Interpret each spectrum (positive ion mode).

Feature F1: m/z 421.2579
67.0550:76.2[C5H7+] 79.0549:68.8[C6H7+] 81.0705:74.3[C6H9+] 91.0547:100.0[C7H7+] 93.0703:94.4[C7H9+] 95.0860:53.8[C7H11+] 105.0702:97.4[C8H9+] 107.0858:45.0[C8H11+] 117.0701:48.6[C9H9+] 119.0857:83.3[C9H11+] 131.0854:60.9[C10H11+] 133.1012:57.8[C10H13+] 145.1010:64.3[C11H13+] 147.1166:42.4[C11H15+] 159.1169:48.8[C12H15+] 259.2056:45.2[C18H27O+] 403.2473:73.2[C24H35O5+ (loss of H2O)] 421.2584:89.2[precursor]
-> Composition C24H37O6+; not identified further. Estimated probability 1.00. Energy setting: 27.5.

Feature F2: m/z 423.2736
55.0550:19.2[C4H7+] 67.0549:100.0[C5H7+] 69.0705:18.4[C5H9+] 79.0548:32.4[C6H7+] 81.0704:64.4[C6H9+] 91.0546:32.5[C7H7+] 93.0703:46.5[C7H9+] 95.0859:37.7[C7H11+] 105.0701:22.8[C8H9+] 107.0857:28.7[C8H11+] 109.1014:60.4[C8H13+] 119.0856:21.2[C9H11+] 121.1012:19.4[C9H13+] 131.0854:16.9[C10H11+] 149.1322:17.6[C11H17+] 159.1169:16.0[C12H15+] 173.1170:15.1[C9H17O3+] 423.2708:37.8[precursor]
-> Composition C24H39O6+; not identified further. Estimated probability 0.99. Energy setting: 27.5.

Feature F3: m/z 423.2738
67.0550:90.0[C5H7+] 69.0706:31.0[C5H9+] 79.0548:49.0[C6H7+] 81.0704:90.2[C6H9+] 91.0546:36.9[C7H7+] 93.0703:59.8[C7H9+] 95.0859:77.3[C7H11+] 97.0289:36.7[C5H5O2+] 99.0443:41.6[C5H7O2+] 105.0700:32.8[C8H9+] 107.0858:38.5[C8H11+] 109.1014:41.8[C8H13+] 119.0856:30.6[C9H11+] 121.1014:36.3[C9H13+] 123.0806:100.0[C8H11O+] 127.0391:50.0[C6H7O3+] 179.1429:81.8[C12H19O+] 331.2626:78.6[C22H35O2+ (loss of C2H4O4)]
-> Composition C24H39O6+; not identified further. Estimated probability 0.99. Energy setting: 27.5.

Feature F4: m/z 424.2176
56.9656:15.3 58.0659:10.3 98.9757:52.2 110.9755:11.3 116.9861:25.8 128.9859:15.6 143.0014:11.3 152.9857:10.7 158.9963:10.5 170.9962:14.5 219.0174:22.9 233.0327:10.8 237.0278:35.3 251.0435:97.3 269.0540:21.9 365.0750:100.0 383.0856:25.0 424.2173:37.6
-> Unassigned. Energy setting: 27.5.

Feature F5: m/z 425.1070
89.0390:8.8[C7H5+] 109.0288:4.2[C6H5O2+] 117.0337:27.6[C8H5O+] 137.0597:3.2 145.0283:64.9[C9H5O2+] 149.0595:8.5[C9H9O2+] 165.0911:5.2[C10H13O2+] 177.0544:100.0[C10H9O3+] 215.0703:4.4[C13H11O3+] 217.0854:2.0 233.0806:3.1 243.0646:2.8 257.0800:2.4 261.0755:11.6[C14H13O5+] 285.0752:3.6 303.0856:2.9
-> Composition C19H21O11+; not identified further. Class: Cinnamic acids and derivatives. Estimated probability 0.99. Energy setting: 27.5.

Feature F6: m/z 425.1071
89.0390:8.7[C7H5+] 109.0286:3.3 117.0336:25.9[C8H5O+] 135.0439:2.0 145.0282:60.7[C9H5O2+] 149.0594:9.1[C9H9O2+] 177.0544:100.0[C10H9O3+] 178.0579:2.7 215.0704:2.7 261.0755:7.9[C14H13O5+] 285.0753:2.1
-> Composition C19H21O11+; not identified further. Class: Cinnamic acids and derivatives. Estimated probability 0.99. Energy setting: 27.5.

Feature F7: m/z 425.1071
61.0291:3.2 68.9978:4.9[C3HO2+] 89.0390:7.8[C7H5+] 109.0284:2.3 117.0336:22.0[C8H5O+] 129.0183:4.4[C5H5O4+] 145.0282:53.1[C9H5O2+] 149.0596:8.1[C9H9O2+] 177.0545:100.0[C10H9O3+] 178.0578:2.4 215.0704:2.0 261.0751:4.5[C14H13O5+] 425.1091:3.1[precursor]
-> Composition C19H21O11+; not identified further. Class: Cinnamic acids and derivatives. Estimated probability 0.99. Energy setting: 27.5.

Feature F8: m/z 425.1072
68.9977:2.0 89.0390:10.0[C7H5+] 109.0287:4.3[C6H5O2+] 117.0337:29.5[C8H5O+] 134.0361:2.5 145.0283:60.8[C9H5O2+] 149.0596:9.7[C9H9O2+] 165.0909:2.3 177.0545:100.0[C10H9O3+] 178.0580:2.1 215.0703:3.7 233.0806:2.6 243.0658:3.2 257.0814:2.8 261.0756:11.8[C14H13O5+] 285.0756:3.5 303.0853:2.9
-> Composition C19H21O11+; not identified further. Class: Cinnamic acids and derivatives. Estimated probability 0.99. Energy setting: 27.5.

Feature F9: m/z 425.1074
68.9977:2.1 89.0390:9.3[C7H5+] 109.0287:4.8[C6H5O2+] 117.0336:26.3[C8H5O+] 134.0358:2.1 135.0440:2.0 145.0282:62.2[C9H5O2+] 149.0596:9.0[C9H9O2+] 177.0544:100.0[C10H9O3+] 178.0582:2.6 215.0698:3.8 233.0803:3.0 243.0651:2.8 257.0806:2.2 261.0753:11.7[C14H13O5+] 285.0744:3.3 303.0858:3.0
-> Composition C19H21O11+; not identified further. Class: Cinnamic acids and derivatives. Estimated probability 0.99. Energy setting: 27.5.

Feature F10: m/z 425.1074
61.0291:2.0 68.9978:2.5 69.0342:2.0 89.0390:6.9[C7H5+] 109.0288:2.0 117.0336:22.4[C8H5O+] 145.0283:53.3[C9H5O2+] 149.0596:7.3[C9H9O2+] 177.0545:100.0[C10H9O3+] 178.0576:2.3 186.0549:2.0 261.0757:5.2[C14H13O5+] 425.1068:2.1[precursor]
-> Composition C19H21O11+; not identified further. Class: Cinnamic acids and derivatives. Estimated probability 0.99. Energy setting: 27.5.

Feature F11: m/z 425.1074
89.0391:9.1[C7H5+] 109.0286:5.0[C6H5O2+] 117.0337:25.8[C8H5O+] 129.0180:2.0 134.0358:2.1 145.0283:59.7[C9H5O2+] 149.0596:8.9[C9H9O2+] 165.0908:2.0 177.0545:100.0[C10H9O3+] 178.0578:3.2 215.0702:3.8 233.0800:2.5 243.0649:2.4 261.0757:9.7[C14H13O5+] 285.0756:2.9 303.0858:2.5
-> Composition C19H21O11+; not identified further. Class: Cinnamic acids and derivatives. Estimated probability 0.99. Energy setting: 27.5.

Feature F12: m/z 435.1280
127.0391:18.5[C6H7O3+] 135.0439:56.5[C8H7O2+] 163.0385:16.3[C9H7O3+] 173.0230:17.2 191.0338:56.2[C10H7O4+] 215.0337:22.9[C12H7O4+] 245.0809:16.0[C14H13O4+] 257.0804:37.5[C15H13O4+] 269.0802:17.3[C16H13O4+] 285.0747:23.2[C16H13O5+] 287.0909:100.0[C16H15O5+] 297.0756:17.7[C17H13O5+] 311.0911:36.6[C18H15O5+] 315.0858:66.2[C17H15O6+] 339.0858:23.8[C19H15O6+ (loss of C2H8O4)] 341.1020:18.4[C19H17O6+ (loss of C2H6O4)] 353.1024:25.4[C20H17O6+ (loss of CH6O4)] 389.1223:18.9[C20H21O8+ (loss of CH2O2)]
-> Composition C21H23O10+; not identified further. Estimated probability 0.99. Energy setting: 27.5.

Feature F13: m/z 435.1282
107.0494:100.0[C7H7O+] 121.0286:20.7[C7H5O2+] 123.0441:12.8[C7H7O2+] 195.0804:18.2[C14H11O+] 211.0753:18.6[C14H11O2+] 223.0752:73.3[C15H11O2+] 239.0700:90.9[C15H11O3+] 241.0858:50.6[C15H13O3+] 251.0702:14.8[C16H11O3+] 265.0858:29.0[C17H13O3+] 269.0807:72.9[C16H13O4+] 293.0806:44.2[C18H13O4+] 297.0757:42.9[C17H13O5+] 323.0911:38.1[C19H15O5+] 335.0914:18.6[C20H15O5+] 353.1010:20.8[C20H17O6+ (loss of CH6O4)] 371.1123:19.1[C20H19O7+ (loss of CH2O2 + H2O)] 389.1226:58.8[C20H21O8+ (loss of CH2O2)]
-> Composition C21H23O10+; not identified further. Estimated probability 0.99. Energy setting: 27.5.

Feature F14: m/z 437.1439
85.0289:3.6 91.0545:3.3 95.0496:3.1 107.0494:100.0[C7H7O+] 119.0493:5.1[C8H7O+] 123.0440:5.1[C7H7O2+] 137.0596:3.0 147.0441:3.5 161.0231:3.9 167.0337:3.5 175.0388:3.7 179.0337:6.6[C9H7O4+] 203.0336:3.9 263.0533:2.5 299.0912:10.3[C17H15O5+] 323.0909:6.3[C19H15O5+] 335.0905:3.0 353.1027:3.3
-> Ion C21H25O10+, likely [M+H]+ of C21H24O10; structure open. Class: Linear 1,3-diarylpropanoids. Estimated probability 0.95. Energy setting: 27.5.

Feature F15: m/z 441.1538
81.0705:3.2[C6H9+] 165.0910:8.8[C10H13O2+] 178.0623:7.1[C10H10O3+•] 315.0497:4.7[C16H11O7+] 327.0493:9.5[C17H11O7+] 339.0493:3.7[C18H11O7+] 341.0291:4.9[C17H9O8+] 344.0887:6.8[C18H16O7+•] 345.0964:4.7[C18H17O7+ (loss of C6H8O)] 357.0967:8.7[C19H17O7+ (loss of C5H8O)] 371.0752:7.9[C19H15O8+ (loss of C5H10)] 381.0955:4.2[C21H17O7+ (loss of C3H8O)] 383.1133:3.6[C21H19O7+ (loss of C3H6O)] 393.0961:10.9[C22H17O7+ (loss of C2H8O)] 411.1004:4.4 413.1576:3.5 423.1433:9.9[C24H23O7+ (loss of H2O)] 441.1539:100.0[precursor]
-> Composition C24H25O8+; not identified further. Estimated probability 0.96. Energy setting: 27.5.

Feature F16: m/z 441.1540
67.0551:2.8[C5H7+] 69.0706:3.5[C5H9+] 79.0548:3.1[C6H7+] 81.0704:2.9[C6H9+] 95.0859:2.8[C7H11+] 97.0652:10.0[C6H9O+] 109.1014:2.9[C8H13+] 165.0910:13.0[C10H13O2+] 178.0622:7.9[C10H10O3+•] 255.0285:8.3 287.0546:6.0[C15H11O6+] 315.0497:28.1[C16H11O7+] 330.0730:9.2[C17H14O7+•] 344.0879:4.2[C18H16O7+•] 345.0965:16.3[C18H17O7+ (loss of C6H8O)] 411.1071:22.3[C22H19O8+ (loss of C2H6)] 426.1317:3.9[C23H22O8+•] 441.1540:100.0[precursor]
-> Tentative composition C24H25O8+. Estimated probability 0.57. Energy setting: 27.5.

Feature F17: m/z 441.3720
67.0549:6.2[C5H7+] 69.0705:8.9[C5H9+] 81.0704:13.9[C6H9+] 93.0704:11.0[C7H9+] 95.0859:20.0[C7H11+] 107.0858:9.3[C8H11+] 109.1014:32.0[C8H13+] 121.1012:30.2[C9H13+] 123.1169:7.6[C9H15+] 133.1013:3.9[C10H13+] 135.0803:4.1[C9H11O+] 135.1169:5.0[C10H15+] 137.1324:4.8[C10H17+] 149.0957:4.5[C10H13O+] 149.1328:5.7[C11H17+] 163.1478:5.4[C12H19+] 165.0907:6.0[C10H13O2+] 441.3725:100.0[precursor]
-> Ion C30H49O2+, likely [M+H]+ of C30H48O2; structure open. Class: Prenol lipids. Estimated probability 0.81. Energy setting: 27.5.
Chance of each structure for C30H48O2 [M+H]+: allobetulone, CC1(C)CCC23CCC4(C)C(CCC5C6(C)CCC(=O)C(C)(C)C6CCC54C)C2C1OC3: 8%; Canophyllal, CC1C(=O)CCC2C1(C)CCC1C2(C)CCC2(C)C3CC(C)(C)CCC3(C=O)CCC12C: 6%; something else: 86%

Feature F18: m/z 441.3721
69.0706:4.5[C5H9+] 81.0704:7.2[C6H9+] 93.0703:4.8[C7H9+] 95.0859:13.7[C7H11+] 105.0702:3.3[C8H9+] 107.0858:8.8[C8H11+] 109.1014:8.5[C8H13+] 119.0856:5.6[C9H11+] 121.1012:8.7[C9H13+] 123.1168:3.8[C9H15+] 133.1012:4.5[C10H13+] 135.1168:7.9[C10H15+] 149.0960:12.1[C10H13O+] 189.1635:3.8[C14H21+] 191.1794:3.9[C14H23+] 233.1896:4.1[C16H25O+] 287.2365:6.6[C20H31O+] 441.3722:100.0[precursor]
-> Ion C30H49O2+, likely [M+H]+ of C30H48O2; structure open. Class: Prenol lipids. Estimated probability 0.81. Energy setting: 27.5.
Chance of each structure for C30H48O2 [M+H]+: allobetulone, CC1(C)CCC23CCC4(C)C(CCC5C6(C)CCC(=O)C(C)(C)C6CCC54C)C2C1OC3: 8%; Canophyllal, CC1C(=O)CCC2C1(C)CCC1C2(C)CCC2(C)C3CC(C)(C)CCC3(C=O)CCC12C: 6%; something else: 86%

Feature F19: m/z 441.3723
67.0549:20.1[C5H7+] 69.0706:18.8[C5H9+] 81.0705:42.0[C6H9+] 93.0702:43.1[C7H9+] 95.0860:84.2[C7H11+] 105.0700:19.4[C8H9+] 107.0857:39.4[C8H11+] 109.1015:57.8[C8H13+] 119.0857:19.2[C9H11+] 121.1012:59.2[C9H13+] 123.1169:23.0[C9H15+] 133.1011:25.8[C10H13+] 135.1169:21.7[C10H15+] 149.0961:63.3[C10H13O+] 149.1321:22.9[C11H17+] 163.1484:20.1[C12H19+] 423.3618:44.9[C30H47O+ (loss of H2O)] 441.3738:100.0[precursor]
-> Composition C30H49O2+; not identified further. Class: Prenol lipids. Estimated probability 1.00. Energy setting: 27.5.

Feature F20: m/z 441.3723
55.0550:23.4[C4H7+] 67.0549:34.6[C5H7+] 69.0706:46.4[C5H9+] 81.0705:60.2[C6H9+] 93.0704:35.5[C7H9+] 95.0859:100.0[C7H11+] 105.0703:22.8[C8H9+] 107.0858:54.0[C8H11+] 109.1015:78.9[C8H13+] 119.0857:37.9[C9H11+] 121.1014:56.7[C9H13+] 123.1170:36.8[C9H15+] 133.1013:27.8[C10H13+] 135.1169:36.2[C10H15+] 189.1636:19.2[C14H21+] 405.3510:35.8[C30H45+ (loss of 2 H2O)] 423.3630:21.9[C30H47O+ (loss of H2O)] 441.3730:51.9[precursor]
-> Composition C30H49O2+; not identified further. Class: Prenol lipids. Estimated probability 1.00. Energy setting: 27.5.
Chance of each structure for C30H48O2 [M+H]+: allobetulone, CC1(C)CCC23CCC4(C)C(CCC5C6(C)CCC(=O)C(C)(C)C6CCC54C)C2C1OC3: 8%; Betulinaldehyde, C=C(C)C1CCC2(C=O)CCC3(C)C(CCC4C5(C)CCC(O)C(C)(C)C5CCC43C)C12: 4%; CC1(C)CCC23CCC4(C)C(CCC5C6(C)C(=O)CCC(C)(C)C6CCC54C)C2C1OC3: 4%; C=C(C=O)C1CCC2(C)CCC3(C)C(CCC4C5(C)CCC(O)C(C)(C)C5CCC43C)C12: 3%; something else: 81%

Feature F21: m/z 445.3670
55.0549:33.6[C4H7+] 57.0706:49.1[C4H9+] 67.0550:20.6[C5H7+] 69.0705:84.0[C5H9+] 71.0863:30.4[C5H11+] 81.0705:61.9[C6H9+] 83.0861:51.8[C6H11+] 93.0704:34.2[C7H9+] 95.0859:57.4[C7H11+] 97.1015:30.9[C7H13+] 107.0860:25.1[C8H11+] 109.1016:23.0[C8H13+] 111.1170:20.1[C8H15+] 139.0752:100.0[C8H11O2+] 165.0913:22.6[C10H13O2+] 193.0860:21.8[C11H13O3+] 307.2984:24.3[C21H39O+] 445.3670:32.5[precursor]
-> Composition C29H49O3+; not identified further. Estimated probability 0.98. Energy setting: 27.5.
Chance of each structure for C29H48O3 [M+H]+: Cc1c(C)c2c(c(C=O)c1O)CCC(C)(CCCC(C)CCCC(C)CCCC(C)C)O2: 8%; CC(=CCC1=C(C)C(=O)C2(C)OC2(C)C1=O)CCCC(C)CCCC(C)CCCC(C)C: 4%; something else: 88%

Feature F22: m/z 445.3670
57.0707:29.8[C4H9+] 69.0706:53.6[C5H9+] 81.0704:63.3[C6H9+] 93.0703:44.1[C7H9+] 95.0860:74.3[C7H11+] 105.0701:48.0[C8H9+] 107.0858:57.5[C8H11+] 109.1013:44.4[C8H13+] 119.0856:38.5[C9H11+] 121.1012:44.3[C9H13+] 131.0855:31.5[C10H11+] 133.1013:31.4[C10H13+] 145.1011:35.2[C11H13+] 147.1168:38.6[C11H15+] 159.1169:29.7[C12H15+] 343.3347:33.9[C25H43+] 427.3571:58.6[C29H47O2+ (loss of H2O)] 445.3671:100.0[precursor]
-> Composition C29H49O3+; not identified further. Estimated probability 1.00. Energy setting: 27.5.

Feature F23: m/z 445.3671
55.0549:24.0[C4H7+] 57.0707:65.5[C4H9+] 69.0706:51.3[C5H9+] 71.0863:46.5[C5H11+] 81.0704:27.3[C6H9+] 83.0860:26.6[C6H11+] 85.1017:22.8[C6H13+] 95.0859:24.8[C7H11+] 109.0650:59.3[C7H9O+] 137.0595:100.0[C8H9O2+] 139.0750:18.5[C8H11O2+] 151.0751:37.8[C9H11O2+] 165.0905:17.7[C10H13O2+] 189.1273:17.9[C13H17O+] 385.3458:26.5[C27H45O+ (loss of C2H4O2)] 399.3611:19.3[C28H47O+ (loss of CH2O2)] 403.3558:22.3[C27H47O2+ (loss of C2H2O)] 417.3733:41.1[C28H49O2+ (loss of CO)]
-> Composition C29H49O3+; not identified further. Class: Prenol lipids. Estimated probability 0.96. Energy setting: 27.5.
Chance of each structure for C29H48O3 [M+H]+: Cc1c(OC=O)cc2c(c1C)OC(C)(CCCC(C)CCCC(C)CCCC(C)C)CC2: 8%; Cc1cc2c(c(C)c1OC=O)CCC(C)(CCCC(C)CCCC(C)CCCC(C)C)O2: 5%; CC(=O)Oc1cc(C)c2c(c1)CCC(C)(CCCC(C)CCCC(C)CCCC(C)C)O2: 4%; Cc1c(C)c2c(c(C=O)c1O)CCC(C)(CCCC(C)CCCC(C)CCCC(C)C)O2: 4%; something else: 79%

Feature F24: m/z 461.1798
67.0550:11.6[C5H7+] 79.0548:11.9[C6H7+] 81.0704:12.8[C6H9+] 91.0547:26.4[C7H7+] 178.0623:13.5[C10H10O3+•] 181.0856:20.3[C10H13O3+] 283.0601:12.9[C16H11O5+] 285.1118:20.8[C17H17O4+] 303.0859:14.9[C16H15O6+] 313.1064:87.2[C18H17O5+] 335.0909:21.2 355.1536:17.0[C21H23O5+] 365.1379:14.7[C22H21O5+ (loss of C2H8O4)] 383.1495:12.0[C22H23O6+ (loss of C2H6O3)] 401.1594:28.4[C22H25O7+ (loss of C2H4O2)] 411.1430:11.8[C23H23O7+ (loss of CH6O2)] 429.1537:17.7[C23H25O8+ (loss of CH4O)] 443.1699:100.0[C24H27O8+ (loss of H2O)]
-> Composition C24H29O9+; not identified further. Estimated probability 1.00. Energy setting: 27.5.

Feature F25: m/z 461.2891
55.0550:42.0[C4H7+] 67.0550:100.0[C5H7+] 79.0548:91.4[C6H7+] 81.0705:79.6[C6H9+] 91.0547:99.7[C7H7+] 93.0703:70.1[C7H9+] 95.0859:49.1[C7H11+] 105.0702:81.5[C8H9+] 117.0701:51.4[C9H9+] 119.0856:52.1[C9H11+] 129.0699:61.9[C10H9+] 131.0856:76.6[C10H11+] 143.0853:51.1[C11H11+] 155.0853:38.5[C12H11+] 351.2312:58.5[C24H31O2+] 369.2425:45.3[C24H33O3+ (loss of C3H8O3)] 443.2778:61.4[C27H39O5+ (loss of H2O)] 461.2900:74.1[precursor]
-> Composition C27H41O6+; not identified further. Estimated probability 0.97. Energy setting: 27.5.

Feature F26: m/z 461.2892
55.0551:30.7[C4H7+] 67.0550:65.3[C5H7+] 79.0548:58.8[C6H7+] 81.0341:48.4[C5H5O+] 81.0704:66.9[C6H9+] 83.0861:21.9[C6H11+] 91.0546:53.8[C7H7+] 93.0703:53.3[C7H9+] 95.0496:32.8[C6H7O+] 95.0859:25.2[C7H11+] 105.0702:36.5[C8H9+] 107.0858:26.5[C8H11+] 119.0855:20.0[C9H11+] 131.0856:27.8[C10H11+] 149.1324:20.5[C11H17+] 369.2421:27.1[C24H33O3+ (loss of C3H8O3)] 443.2788:28.2[C27H39O5+ (loss of H2O)] 461.2891:100.0[precursor]
-> Composition C27H41O6+; not identified further. Estimated probability 0.97. Energy setting: 27.5.

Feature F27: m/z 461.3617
55.0551:42.7[C4H7+] 57.0706:22.8[C4H9+] 67.0549:35.9[C5H7+] 69.0706:79.1[C5H9+] 71.0497:26.3[C4H7O+] 81.0704:100.0[C6H9+] 83.0861:50.4[C6H11+] 95.0859:82.4[C7H11+] 97.1015:36.0[C7H13+] 109.1015:54.4[C8H13+] 111.1169:28.9[C8H15+] 123.1170:26.6[C9H15+] 125.0598:94.0[C7H9O2+] 127.0392:40.2[C6H7O3+] 137.0594:90.3[C8H9O2+] 165.0909:64.6[C10H13O2+] 167.0701:50.7[C9H11O3+] 443.3511:24.1[C29H47O3+ (loss of H2O)]
-> Composition C29H49O4+; not identified further. Estimated probability 0.99. Energy setting: 27.5.

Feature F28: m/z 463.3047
55.0550:23.3[C4H7+] 67.0550:94.6[C5H7+] 69.0706:31.0[C5H9+] 79.0548:58.1[C6H7+] 81.0704:100.0[C6H9+] 83.0861:17.2[C6H11+] 91.0546:37.6[C7H7+] 93.0703:76.9[C7H9+] 95.0860:28.9[C7H11+] 97.0652:18.6[C6H9O+] 105.0701:16.9[C8H9+] 107.0858:41.1[C8H11+] 121.1013:24.2[C9H13+] 133.1011:17.2[C10H13+] 149.1324:50.0[C11H17+] 159.1167:18.6[C12H15+] 195.1378:15.8[C12H19O2+] 463.3061:59.4[precursor]
-> Composition C27H43O6+; not identified further. Estimated probability 0.95. Energy setting: 27.5.

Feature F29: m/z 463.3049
55.0550:19.7[C4H7+] 67.0549:84.8[C5H7+] 69.0706:24.8[C5H9+] 79.0548:53.8[C6H7+] 81.0705:100.0[C6H9+] 83.0861:19.5[C6H11+] 91.0547:38.1[C7H7+] 93.0703:68.5[C7H9+] 95.0860:25.8[C7H11+] 105.0702:15.8[C8H9+] 107.0858:41.1[C8H11+] 121.1013:24.0[C9H13+] 131.0855:14.2[C10H11+] 133.1012:19.3[C10H13+] 149.1324:43.3[C11H17+] 159.1167:17.5[C12H15+] 195.1378:21.8[C12H19O2+] 463.3057:68.6[precursor]
-> Composition C27H43O6+; not identified further. Estimated probability 0.95. Energy setting: 27.5.
